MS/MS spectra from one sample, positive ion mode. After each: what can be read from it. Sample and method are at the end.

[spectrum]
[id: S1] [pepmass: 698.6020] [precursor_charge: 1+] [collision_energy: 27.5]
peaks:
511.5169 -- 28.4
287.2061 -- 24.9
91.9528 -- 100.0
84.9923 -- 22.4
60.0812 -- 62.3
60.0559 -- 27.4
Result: Unknown. tR 16.4 min.

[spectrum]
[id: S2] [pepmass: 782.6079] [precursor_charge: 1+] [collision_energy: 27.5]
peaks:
641.5878 -- 19.6 "C43H77O3+ loss of C2H8NO4P"
599.4999 -- 7.0
330.2824 -- 8.1 "C22H36NO+"
184.0741 -- 100.0 "C5H15NO4P+"
120.9042 -- 5.5
99.1175 -- 9.3 "C7H15+"
97.1015 -- 7.6 "C7H13+"
95.0862 -- 7.4 "C7H11+"
91.9545 -- 10.8
91.9486 -- 12.8
85.1014 -- 62.0 "C6H13+"
71.0859 -- 74.8 "C5H11+"
57.0704 -- 75.6 "C4H9+"
57.0340 -- 26.9 "C3H5O+"
Result: Formula only (level 4): ion C45H85NO7P+; adduct uncertain. tR 15.2 min.

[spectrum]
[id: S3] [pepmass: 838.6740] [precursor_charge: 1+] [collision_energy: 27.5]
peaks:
779.5958 -- 21.6
685.2157 -- 5.1
655.6014 -- 49.4
654.6119 -- 21.6
653.5991 -- 11.2
633.5808 -- 17.7
440.4937 -- 5.4 "C28H62N3+"
184.0741 -- 13.0
146.9823 -- 100.0 "C2H5NaO4P+"
128.0325 -- 4.6 "C3H7NNaO3+"
91.9547 -- 9.9
91.9487 -- 10.0
86.0967 -- 46.2 "C5H12N+"
70.8794 -- 4.6
Result: Ion formula C46H94N3NaO6P+; adduct and structure open. Another ion of the same compound would help confirm this. Estimated probability 0.93. tR 14.9 min.

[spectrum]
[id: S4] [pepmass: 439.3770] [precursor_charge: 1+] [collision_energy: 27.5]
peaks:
439.3793 -- 63.1 "C27H51O4+ (precursor)"
183.1750 -- 66.4 "C12H23O+"
165.1644 -- 8.8 "C12H21+"
123.1173 -- 18.1 "C9H15+"
109.1016 -- 77.4 "C8H13+"
97.1015 -- 14.0 "C7H13+"
95.0859 -- 100.0 "C7H11+"
85.1014 -- 62.2 "C6H13+"
83.0858 -- 35.6 "C6H11+"
81.0702 -- 36.4 "C6H9+"
71.0858 -- 74.6 "C5H11+"
69.0702 -- 8.8 "C5H9+"
67.0546 -- 20.3 "C5H7+"
57.0704 -- 94.7 "C4H9+"
Result: Ion formula C27H51O4+; adduct and structure open. Likely class: Glycerolipids. Possibly formed in the source. Estimated probability 0.98. tR 16.4 min.

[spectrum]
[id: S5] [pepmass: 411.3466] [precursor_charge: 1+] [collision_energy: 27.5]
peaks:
411.3483 -- 70.6 "C25H47O4+ (precursor)"
183.1747 -- 33.8 "C12H23O+"
155.1434 -- 64.1 "C10H19O+"
137.1330 -- 11.4 "C10H17+"
123.1173 -- 11.2 "C9H15+"
109.1015 -- 39.1 "C8H13+"
97.1015 -- 10.6 "C7H13+"
95.0858 -- 100.0 "C7H11+"
85.1015 -- 68.9 "C6H13+"
83.0858 -- 24.1 "C6H11+"
81.0702 -- 50.4 "C6H9+"
71.0858 -- 93.8 "C5H11+"
67.0545 -- 17.7 "C5H7+"
57.0704 -- 85.6 "C4H9+"
Result: Ion formula C25H47O4+; adduct and structure open. Estimated probability 1.00. tR 14.7 min.

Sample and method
Instrument: Thermo Q Exactive Orbitrap
Run type: pooled QC
Sample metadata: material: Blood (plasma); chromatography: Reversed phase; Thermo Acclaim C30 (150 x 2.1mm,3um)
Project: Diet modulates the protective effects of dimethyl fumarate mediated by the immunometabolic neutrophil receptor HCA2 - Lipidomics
